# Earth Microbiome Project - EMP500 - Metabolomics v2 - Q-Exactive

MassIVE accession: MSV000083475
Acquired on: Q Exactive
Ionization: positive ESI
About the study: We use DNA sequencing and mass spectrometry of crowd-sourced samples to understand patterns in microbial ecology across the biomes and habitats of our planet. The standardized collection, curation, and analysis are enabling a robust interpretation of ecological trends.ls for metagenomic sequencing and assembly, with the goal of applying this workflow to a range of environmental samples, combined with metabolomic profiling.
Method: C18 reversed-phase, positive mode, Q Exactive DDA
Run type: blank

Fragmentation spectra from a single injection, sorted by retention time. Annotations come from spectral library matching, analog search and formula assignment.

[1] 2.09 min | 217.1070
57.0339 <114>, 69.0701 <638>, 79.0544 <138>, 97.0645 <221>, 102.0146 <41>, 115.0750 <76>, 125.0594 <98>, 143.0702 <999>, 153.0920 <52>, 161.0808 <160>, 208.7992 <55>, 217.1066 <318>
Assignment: Best ion formula, uncertain: C10H17O5+.
Assigned peaks: 217.1066 = C10H17O5+ (precursor) | 161.0808 = C7H13O4+ (C3H4O lost) | 143.0702 = C7H11O3+ (C3H6O2 lost) | 125.0594 = C7H9O2+ (C3H8O3 lost) | 115.0750 = C6H11O2+ | 97.0645 = C6H9O+ | 79.0544 = C6H7+ | 69.0701 = C5H9+ | 57.0339 = C3H5O+

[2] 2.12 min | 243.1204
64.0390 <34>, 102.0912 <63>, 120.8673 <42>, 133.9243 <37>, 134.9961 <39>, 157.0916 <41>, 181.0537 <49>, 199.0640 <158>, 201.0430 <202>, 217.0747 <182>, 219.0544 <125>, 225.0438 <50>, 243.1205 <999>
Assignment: Unknown.

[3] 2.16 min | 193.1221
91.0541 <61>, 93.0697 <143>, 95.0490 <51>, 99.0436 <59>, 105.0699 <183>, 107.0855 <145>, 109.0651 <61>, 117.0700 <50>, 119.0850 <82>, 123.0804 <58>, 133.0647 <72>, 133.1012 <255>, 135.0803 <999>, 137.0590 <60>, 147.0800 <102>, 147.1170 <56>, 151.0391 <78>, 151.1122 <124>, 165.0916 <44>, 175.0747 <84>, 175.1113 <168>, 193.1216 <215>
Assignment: Composition C12H17O2+; not identified further.
Assigned peaks: 193.1216 = C12H17O2+ (precursor) | 175.1113 = C12H15O+ (H2O lost) | 165.0916 = C10H13O2+ (C2H4 lost) | 151.1122 = C10H15O+ (C2H2O lost) | 147.1170 = C11H15+ (CH2O2 lost) | 147.0800 = C10H11O+ (C2H6O lost) | 137.0590 = C8H9O2+ (C4H8 lost) | 135.0803 = C9H11O+ (C3H6O lost) | 133.1012 = C10H13+ (C2H4O2 lost) | 133.0647 = C9H9O+ (C3H8O lost) | 123.0804 = C8H11O+ (C4H6O lost) | 119.0850 = C9H11+ (C3H6O2 lost) | 117.0700 = C9H9+ (C3H8O2 lost) | 109.0651 = C7H9O+ (C5H8O lost) | 107.0855 = C8H11+ (C4H6O2 lost) | 105.0699 = C8H9+ (C4H8O2 lost) | 99.0436 = C5H7O2+ (C7H10 lost) | 95.0490 = C6H7O+ (C6H10O lost) | 93.0697 = C7H9+ | 91.0541 = C7H7+

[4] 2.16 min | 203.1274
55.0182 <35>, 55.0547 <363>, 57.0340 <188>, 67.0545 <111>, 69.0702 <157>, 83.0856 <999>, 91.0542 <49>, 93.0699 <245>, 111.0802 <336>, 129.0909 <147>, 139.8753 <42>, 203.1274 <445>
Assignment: Composition C10H19O4+; not identified further.
Structure candidates, most likely first: 11% O=C(CCCCCCO)OCC(O)CO as [M+H-H2O]+ (in silico) | 4% 2,3-dihydroxypropyl hept-4-enoate, CCC=CCCC(=O)OCC(O)CO as [M+H]+ | 85% other
Assigned peaks: 203.1274 = C10H19O4+ (precursor) | 129.0909 = C7H13O2+ (C3H6O2 lost) | 111.0802 = C7H11O+ (C3H8O3 lost) | 93.0699 = C7H9+ | 91.0542 = C7H7+ | 83.0856 = C6H11+ | 69.0702 = C5H9+ | 67.0545 = C5H7+ | 57.0340 = C3H5O+ | 55.0547 = C4H7+

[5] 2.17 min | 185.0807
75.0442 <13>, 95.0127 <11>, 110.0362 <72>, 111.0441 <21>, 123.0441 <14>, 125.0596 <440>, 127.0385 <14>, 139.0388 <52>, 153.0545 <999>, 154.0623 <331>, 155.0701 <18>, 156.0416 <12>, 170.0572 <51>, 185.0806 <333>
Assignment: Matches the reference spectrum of 3,4,5-Trimethoxyphenol. Formula C9H12O4, ion [M+H]+, structure COc1cc(O)cc(OC)c1OC. Class: Benzenoids > Phenols.
Assigned peaks: 185.0806 = C9H13O4+ (precursor) | 155.0701 = C8H11O3+ (CH2O lost) | 154.0623 = C8H10O3+• | 153.0545 = C8H9O3+ (CH4O lost) | 139.0388 = C7H7O3+ (C2H6O lost) | 127.0385 = C6H7O3+ (C3H6O lost) | 125.0596 = C7H9O2+ (C2H4O2 lost) | 123.0441 = C7H7O2+ (C2H6O2 lost) | 111.0441 = C6H7O2+ (C3H6O2 lost) | 75.0442 = C3H7O2+

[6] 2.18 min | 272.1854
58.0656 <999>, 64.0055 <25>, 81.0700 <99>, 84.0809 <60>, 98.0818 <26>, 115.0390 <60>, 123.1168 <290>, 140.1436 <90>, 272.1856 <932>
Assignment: Composition C14H26NO4+; not identified further. Likely class: Fatty Acyls.
Assigned peaks: 272.1856 = C14H26NO4+ (precursor) | 140.1436 = C9H18N+ | 123.1168 = C9H15+ | 115.0390 = C5H7O3+ | 84.0809 = C5H10N+ | 81.0700 = C6H9+ | 58.0656 = C3H8N+

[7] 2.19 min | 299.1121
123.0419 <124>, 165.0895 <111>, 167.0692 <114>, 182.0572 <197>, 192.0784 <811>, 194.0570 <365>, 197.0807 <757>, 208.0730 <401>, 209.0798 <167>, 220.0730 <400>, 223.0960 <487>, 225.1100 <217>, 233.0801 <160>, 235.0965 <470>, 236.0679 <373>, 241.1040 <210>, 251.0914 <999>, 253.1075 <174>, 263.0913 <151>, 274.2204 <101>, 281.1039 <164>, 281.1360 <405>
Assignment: Composition C14H19O7+; not identified further.
Assigned peaks: 263.0913 = C14H15O5+ (2 H2O lost) | 253.1075 = C13H17O5+ (CH2O2 lost) | 251.0914 = C13H15O5+ (CH4O2 lost) | 236.0679 = C12H12O5+• | 235.0965 = C13H15O4+ (CH2O2 + H2O lost) | 233.0801 = C13H13O4+ (CH6O3 lost) | 223.0960 = C12H15O4+ (C2H4O3 lost) | 220.0730 = C12H12O4+• | 208.0730 = C11H12O4+• | 197.0807 = C10H13O4+ | 194.0570 = C10H10O4+• | 192.0784 = C11H12O3+• | 182.0572 = C9H10O4+•

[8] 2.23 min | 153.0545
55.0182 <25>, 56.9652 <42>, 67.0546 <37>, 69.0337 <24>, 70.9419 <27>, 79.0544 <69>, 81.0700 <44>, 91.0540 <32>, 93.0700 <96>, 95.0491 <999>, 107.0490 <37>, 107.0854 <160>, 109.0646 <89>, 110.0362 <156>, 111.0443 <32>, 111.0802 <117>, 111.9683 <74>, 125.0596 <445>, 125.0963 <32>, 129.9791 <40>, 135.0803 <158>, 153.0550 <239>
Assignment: Composition C8H9O3+; not identified further. Possibly formed in the source.
Assigned peaks: 153.0550 = C8H9O3+ (precursor) | 125.0596 = C7H9O2+ (CO lost) | 110.0362 = C6H6O2+• | 109.0646 = C7H9O+ (CO2 lost) | 95.0491 = C6H7O+ (C2H2O2 lost) | 81.0700 = C6H9+ (C2O3 lost) | 79.0544 = C6H7+ (C2H2O3 lost)

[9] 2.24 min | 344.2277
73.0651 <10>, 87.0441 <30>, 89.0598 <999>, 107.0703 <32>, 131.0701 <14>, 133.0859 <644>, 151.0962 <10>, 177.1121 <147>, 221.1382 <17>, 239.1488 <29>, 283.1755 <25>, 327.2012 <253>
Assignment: [M+NH4]+ of C14H30O8: heptaethylene glycol, OCCOCCOCCOCCOCCOCCOCCO. Likely class: Organooxygen compounds.
Structure candidates for C14H30O8 [M+NH4]+, most likely first: 96% heptaethylene glycol, OCCOCCOCCOCCOCCOCCOCCO | 4% other
Assigned peaks: 327.2012 = C14H31O8+ (NH3 lost) | 177.1121 = C8H17O4+ (*CCOCCOCCOCCO) | 133.0859 = C6H13O3+ (*CCOCCOCCO) | 89.0598 = C4H9O2+ (*CCOCCO)

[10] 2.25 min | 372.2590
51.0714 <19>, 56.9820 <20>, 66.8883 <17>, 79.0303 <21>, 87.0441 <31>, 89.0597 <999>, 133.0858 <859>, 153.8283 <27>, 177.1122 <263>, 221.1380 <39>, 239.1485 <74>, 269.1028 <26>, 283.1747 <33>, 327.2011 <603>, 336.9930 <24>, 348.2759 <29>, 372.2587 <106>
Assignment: Ion C16H38NO8+, likely [M+NH4]+ of C16H34O8; structure open. Likely class: Organooxygen compounds.
Structure candidates for C16H34O8 [M+NH4]+, most likely first: 20% CCOCCOCCOCCOCCOCCOCCOCCO | 80% other
Assigned peaks: 372.2587 = C16H38NO8+ (precursor) | 327.2011 = C14H31O8+ (C2H7N lost) | 239.1485 = C10H23O6+ | 177.1122 = C8H17O4+ | 133.0858 = C6H13O3+ | 89.0597 = C4H9O2+

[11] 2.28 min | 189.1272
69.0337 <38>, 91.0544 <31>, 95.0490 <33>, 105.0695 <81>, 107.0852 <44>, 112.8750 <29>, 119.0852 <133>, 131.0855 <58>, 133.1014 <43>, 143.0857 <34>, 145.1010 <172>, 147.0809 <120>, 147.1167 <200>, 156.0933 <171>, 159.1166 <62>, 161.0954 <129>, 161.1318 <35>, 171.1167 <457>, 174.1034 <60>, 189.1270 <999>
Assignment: Composition C13H17O+; not identified further.
Assigned peaks: 189.1270 = C13H17O+ (precursor) | 174.1034 = C12H14O+• | 171.1167 = C13H15+ (H2O lost) | 161.1318 = C12H17+ (CO lost) | 161.0954 = C11H13O+ (C2H4 lost) | 159.1166 = C12H15+ (CH2O lost) | 156.0933 = C12H12+• | 147.1167 = C11H15+ (C2H2O lost) | 147.0809 = C10H11O+ (C3H6 lost) | 145.1010 = C11H13+ (C2H4O lost) | 143.0857 = C11H11+ (C2H6O lost) | 133.1014 = C10H13+ (C3H4O lost) | 131.0855 = C10H11+ (C3H6O lost) | 119.0852 = C9H11+ (C4H6O lost) | 107.0852 = C8H11+ (C5H6O lost) | 105.0695 = C8H9+ (C5H8O lost) | 95.0490 = C6H7O+ (C7H10 lost) | 91.0544 = C7H7+ (C6H10O lost) | 69.0337 = C4H5O+

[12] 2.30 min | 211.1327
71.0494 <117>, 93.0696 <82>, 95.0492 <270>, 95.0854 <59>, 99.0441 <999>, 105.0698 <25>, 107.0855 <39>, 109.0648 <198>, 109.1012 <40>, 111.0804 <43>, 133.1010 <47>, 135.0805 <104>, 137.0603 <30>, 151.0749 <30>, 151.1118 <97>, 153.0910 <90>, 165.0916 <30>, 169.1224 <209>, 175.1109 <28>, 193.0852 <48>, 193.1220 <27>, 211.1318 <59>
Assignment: Composition C12H19O3+; not identified further.
Assigned peaks: 211.1318 = C12H19O3+ (precursor) | 169.1224 = C10H17O2+ (C2H2O lost) | 153.0910 = C9H13O2+ (C3H6O lost) | 151.1118 = C10H15O+ (C2H4O2 lost) | 135.0805 = C9H11O+ (C3H8O2 lost) | 133.1010 = C10H13+ (C2H6O3 lost) | 111.0804 = C7H11O+ | 109.1012 = C8H13+ | 109.0648 = C7H9O+ | 99.0441 = C5H7O2+ | 95.0854 = C7H11+ | 95.0492 = C6H7O+ | 93.0696 = C7H9+ | 71.0494 = C4H7O+

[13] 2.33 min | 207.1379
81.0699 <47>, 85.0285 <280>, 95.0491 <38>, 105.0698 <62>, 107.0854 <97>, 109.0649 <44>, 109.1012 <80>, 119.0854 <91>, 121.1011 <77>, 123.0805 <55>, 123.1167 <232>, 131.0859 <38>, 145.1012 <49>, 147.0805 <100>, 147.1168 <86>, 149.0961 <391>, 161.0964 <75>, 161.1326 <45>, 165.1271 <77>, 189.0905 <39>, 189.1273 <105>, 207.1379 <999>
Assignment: Composition C13H19O2+; not identified further.
Assigned peaks: 207.1379 = C13H19O2+ (precursor) | 189.1273 = C13H17O+ (H2O lost) | 165.1271 = C11H17O+ (C2H2O lost) | 161.1326 = C12H17+ (CH2O2 lost) | 161.0964 = C11H13O+ (C2H6O lost) | 149.0961 = C10H13O+ (C3H6O lost) | 147.1168 = C11H15+ (C2H4O2 lost) | 147.0805 = C10H11O+ (C3H8O lost) | 145.1012 = C11H13+ (C2H6O2 lost) | 131.0859 = C10H11+ (C3H8O2 lost) | 123.1167 = C9H15+ (C4H4O2 lost) | 123.0805 = C8H11O+ (C5H8O lost) | 121.1011 = C9H13+ (C4H6O2 lost) | 119.0854 = C9H11+ (C4H8O2 lost) | 109.1012 = C8H13+ (C5H6O2 lost) | 109.0649 = C7H9O+ (C6H10O lost) | 107.0854 = C8H11+ | 105.0698 = C8H9+ | 95.0491 = C6H7O+ | 85.0285 = C4H5O2+ | 81.0699 = C6H9+

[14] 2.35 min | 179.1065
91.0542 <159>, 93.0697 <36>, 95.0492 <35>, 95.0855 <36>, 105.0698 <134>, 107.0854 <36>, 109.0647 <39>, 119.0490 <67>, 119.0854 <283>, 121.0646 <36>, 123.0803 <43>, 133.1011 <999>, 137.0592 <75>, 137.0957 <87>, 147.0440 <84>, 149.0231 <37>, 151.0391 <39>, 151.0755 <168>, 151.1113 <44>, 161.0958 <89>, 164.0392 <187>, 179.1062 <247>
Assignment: Ion C11H15O2+, likely [M+H]+ of C11H14O2; structure open.
Structure candidates, most likely first: 19% Loliolide, CC1(C)CC(O)CC2(C)OC(=O)C=C12 as [M+H-H2O]+ | 4% 4a,7-dimethyl-6,8a-dihydro-5H-chromen-2-one, CC1=CC2OC(=O)C=CC2(C)CC1 as [M+H]+ | 77% other
Assigned peaks: 179.1062 = C11H15O2+ (precursor) | 161.0958 = C11H13O+ (H2O lost) | 151.1113 = C10H15O+ (CO lost) | 151.0755 = C9H11O2+ (C2H4 lost) | 137.0957 = C9H13O+ (C2H2O lost) | 137.0592 = C8H9O2+ (C3H6 lost) | 133.1011 = C10H13+ (CH2O2 lost) | 123.0803 = C8H11O+ (C3H4O lost) | 119.0854 = C9H11+ (C2H4O2 lost) | 119.0490 = C8H7O+ (C3H8O lost) | 105.0698 = C8H9+ (C3H6O2 lost) | 91.0542 = C7H7+ (C4H8O2 lost)

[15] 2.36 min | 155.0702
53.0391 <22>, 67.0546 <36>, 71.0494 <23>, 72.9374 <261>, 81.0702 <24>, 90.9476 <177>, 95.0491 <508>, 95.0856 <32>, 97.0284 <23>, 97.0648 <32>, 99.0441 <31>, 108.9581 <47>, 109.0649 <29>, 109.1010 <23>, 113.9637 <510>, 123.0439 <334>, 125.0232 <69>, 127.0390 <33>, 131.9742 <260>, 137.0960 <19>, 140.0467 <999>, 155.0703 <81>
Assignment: Ion C8H11O3+, likely [M+H]+ of C8H10O3; structure open. Likely class: Phenols.
Structure candidates for C8H10O3 [M+H]+, most likely first: 42% Syringol, COc1cccc(OC)c1O | 6% 2,5-Dimethoxyphenol, COc1ccc(OC)c(O)c1 | 4% 2,4-Dimethoxyphenol, COc1ccc(O)c(OC)c1 | 48% other
Assigned peaks: 155.0703 = C8H11O3+ (precursor) | 140.0467 = C7H8O3+• | 125.0232 = C6H5O3+ (C2H6 lost) | 123.0439 = C7H7O2+ (CH4O lost) | 95.0491 = C6H7O+ (C2H4O2 lost)

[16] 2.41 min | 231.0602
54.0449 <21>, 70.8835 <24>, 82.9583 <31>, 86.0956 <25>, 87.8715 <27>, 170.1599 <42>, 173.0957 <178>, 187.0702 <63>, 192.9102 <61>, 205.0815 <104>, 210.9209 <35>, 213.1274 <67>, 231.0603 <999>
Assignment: Not annotated.

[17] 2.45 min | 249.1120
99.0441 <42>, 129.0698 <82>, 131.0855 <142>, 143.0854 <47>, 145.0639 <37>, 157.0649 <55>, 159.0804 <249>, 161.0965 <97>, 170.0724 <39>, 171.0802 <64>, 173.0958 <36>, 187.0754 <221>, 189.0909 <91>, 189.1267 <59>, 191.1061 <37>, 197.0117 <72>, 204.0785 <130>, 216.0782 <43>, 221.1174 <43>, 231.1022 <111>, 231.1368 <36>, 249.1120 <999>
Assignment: Composition C14H17O4+; not identified further.
Assigned peaks: 249.1120 = C14H17O4+ (precursor) | 231.1022 = C14H15O3+ (H2O lost) | 221.1174 = C13H17O3+ (CO lost) | 216.0782 = C13H12O3+• | 204.0785 = C12H12O3+• | 191.1061 = C12H15O2+ (C2H2O2 lost) | 189.0909 = C12H13O2+ (C2H4O2 lost) | 187.0754 = C12H11O2+ (C2H6O2 lost) | 173.0958 = C12H13O+ (C2H4O3 lost) | 171.0802 = C12H11O+ (C2H6O3 lost) | 170.0724 = C12H10O+• | 161.0965 = C11H13O+ (C3H4O3 lost) | 159.0804 = C11H11O+ (C3H6O3 lost) | 157.0649 = C11H9O+ (C3H8O3 lost) | 145.0639 = C10H9O+ | 143.0854 = C11H11+ | 131.0855 = C10H11+ | 129.0698 = C10H9+ | 99.0441 = C5H7O2+

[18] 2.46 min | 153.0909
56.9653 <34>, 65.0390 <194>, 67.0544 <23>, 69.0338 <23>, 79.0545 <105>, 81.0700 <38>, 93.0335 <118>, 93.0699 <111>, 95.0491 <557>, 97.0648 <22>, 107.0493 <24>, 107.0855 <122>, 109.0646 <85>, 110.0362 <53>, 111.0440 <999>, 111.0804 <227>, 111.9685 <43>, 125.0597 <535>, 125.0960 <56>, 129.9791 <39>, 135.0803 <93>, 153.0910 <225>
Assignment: Composition C9H13O2+; not identified further.
Assigned peaks: 153.0910 = C9H13O2+ (precursor) | 135.0803 = C9H11O+ (H2O lost) | 125.0960 = C8H13O+ (CO lost) | 125.0597 = C7H9O2+ (C2H4 lost) | 111.0804 = C7H11O+ (C2H2O lost) | 111.0440 = C6H7O2+ (C3H6 lost) | 109.0646 = C7H9O+ (C2H4O lost) | 107.0855 = C8H11+ (CH2O2 lost) | 95.0491 = C6H7O+ (C3H6O lost) | 93.0699 = C7H9+ (C2H4O2 lost) | 93.0335 = C6H5O+ (C3H8O lost) | 79.0545 = C6H7+ (C3H6O2 lost) | 65.0390 = C5H5+ (C4H8O2 lost)

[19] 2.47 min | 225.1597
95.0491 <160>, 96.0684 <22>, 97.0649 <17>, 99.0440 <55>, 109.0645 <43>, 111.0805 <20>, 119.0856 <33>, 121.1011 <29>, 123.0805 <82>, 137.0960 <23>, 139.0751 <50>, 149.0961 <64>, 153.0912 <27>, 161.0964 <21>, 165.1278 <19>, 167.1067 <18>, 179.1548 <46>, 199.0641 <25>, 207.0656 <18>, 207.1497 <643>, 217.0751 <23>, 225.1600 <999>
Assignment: Ion C12H21N2O2+, likely [M+H]+ of C12H20N2O2; structure open.
Assigned peaks: 225.1600 = C12H21N2O2+ (precursor) | 207.1497 = C12H19N2O+ (H2O lost) | 179.1548 = C11H19N2+ (CH2O2 lost) | 153.0912 = C9H13O2+ (C3H8N2 lost) | 149.0961 = C10H13O+ (C2H8N2O lost) | 139.0751 = C8H11O2+ (C4H10N2 lost) | 123.0805 = C8H11O+ | 121.1011 = C9H13+ | 119.0856 = C9H11+ | 109.0645 = C7H9O+ | 99.0440 = C5H7O2+ | 95.0491 = C6H7O+

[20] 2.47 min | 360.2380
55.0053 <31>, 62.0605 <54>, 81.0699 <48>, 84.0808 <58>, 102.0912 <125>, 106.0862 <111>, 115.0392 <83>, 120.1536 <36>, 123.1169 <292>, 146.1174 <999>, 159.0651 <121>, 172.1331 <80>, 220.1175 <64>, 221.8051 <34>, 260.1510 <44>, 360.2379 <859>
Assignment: Composition C18H34NO6+; not identified further.
Assigned peaks: 360.2379 = C18H34NO6+ (precursor) | 220.1175 = C9H18NO5+ | 172.1331 = C9H18NO2+ | 159.0651 = C7H11O4+ | 146.1174 = C7H16NO2+ | 123.1169 = C9H15+ | 115.0392 = C5H7O3+ | 106.0862 = C4H12NO2+ | 102.0912 = C5H12NO+ | 84.0808 = C5H10N+ | 81.0699 = C6H9+ | 62.0605 = C2H8NO+

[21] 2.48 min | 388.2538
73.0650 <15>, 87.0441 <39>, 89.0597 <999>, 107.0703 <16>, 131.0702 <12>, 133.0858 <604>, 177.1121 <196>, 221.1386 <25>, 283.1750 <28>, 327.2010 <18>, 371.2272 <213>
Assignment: [M+NH4]+ of C16H34O9: Octaethylene glycol, OCCOCCOCCOCCOCCOCCOCCOCCO. Likely class: Organooxygen compounds.
Structure candidates for C16H34O9 [M+NH4]+, most likely first: 91% Octaethylene glycol, OCCOCCOCCOCCOCCOCCOCCOCCO | 9% other
Assigned peaks: 371.2272 = C16H35O9+ (NH3 lost) | 177.1121 = C8H17O4+ (*CCOCCOCCOCCO) | 133.0858 = C6H13O3+ (*CCOCCOCCO) | 89.0597 = C4H9O2+ (*CCOCCO)

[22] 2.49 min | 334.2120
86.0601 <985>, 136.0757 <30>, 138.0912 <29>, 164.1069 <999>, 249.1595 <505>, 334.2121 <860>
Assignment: Ion C18H28N3O3+, likely [M+H]+ of C18H27N3O3; structure open.
Assigned peaks: 334.2121 = C18H28N3O3+ (precursor) | 249.1595 = C14H21N2O2+ (C4H7NO lost) | 164.1069 = C10H14NO+ | 86.0601 = C4H8NO+

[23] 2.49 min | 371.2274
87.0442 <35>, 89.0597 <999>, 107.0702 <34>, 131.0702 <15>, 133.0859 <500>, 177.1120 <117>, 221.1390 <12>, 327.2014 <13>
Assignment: Composition C16H35O9+; not identified further. Likely class: Organooxygen compounds.
Assigned peaks: 177.1120 = C8H17O4+ | 133.0859 = C6H13O3+ | 89.0597 = C4H9O2+

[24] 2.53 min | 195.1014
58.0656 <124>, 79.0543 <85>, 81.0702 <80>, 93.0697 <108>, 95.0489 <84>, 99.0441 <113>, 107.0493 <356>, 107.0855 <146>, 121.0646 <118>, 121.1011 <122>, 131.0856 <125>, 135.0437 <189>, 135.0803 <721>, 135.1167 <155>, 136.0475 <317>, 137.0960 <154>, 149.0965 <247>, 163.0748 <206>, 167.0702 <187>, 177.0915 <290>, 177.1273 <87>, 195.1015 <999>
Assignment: Composition C11H15O3+; not identified further.
Structure candidates for C11H14O3 [M+H]+, most likely first: 15% 2,6-Dimethoxy-4-(1-propenyl)phenol, CC=Cc1cc(OC)c(O)c(OC)c1 | 85% other
Assigned peaks: 195.1015 = C11H15O3+ (precursor) | 177.0915 = C11H13O2+ (H2O lost) | 167.0702 = C9H11O3+ (C2H4 lost) | 163.0748 = C10H11O2+ (CH4O lost) | 149.0965 = C10H13O+ (CH2O2 lost) | 137.0960 = C9H13O+ (C2H2O2 lost) | 135.0803 = C9H11O+ (C2H4O2 lost) | 135.0437 = C8H7O2+ (C3H8O lost) | 131.0856 = C10H11+ (CH2O2 + H2O lost) | 121.1011 = C9H13+ (C2H2O3 lost) | 121.0646 = C8H9O+ (C3H6O2 lost) | 107.0855 = C8H11+ (C3H4O3 lost) | 107.0493 = C7H7O+ (C4H8O2 lost) | 99.0441 = C5H7O2+ (C6H8O lost) | 95.0489 = C6H7O+ | 93.0697 = C7H9+ | 81.0702 = C6H9+ | 79.0543 = C6H7+

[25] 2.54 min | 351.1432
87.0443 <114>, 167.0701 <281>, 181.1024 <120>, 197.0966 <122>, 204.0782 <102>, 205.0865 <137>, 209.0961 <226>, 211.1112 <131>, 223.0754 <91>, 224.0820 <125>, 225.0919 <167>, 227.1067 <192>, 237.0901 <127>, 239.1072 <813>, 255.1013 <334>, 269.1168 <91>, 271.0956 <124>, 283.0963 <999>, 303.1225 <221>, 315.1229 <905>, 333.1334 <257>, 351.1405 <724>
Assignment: No confident match or formula.
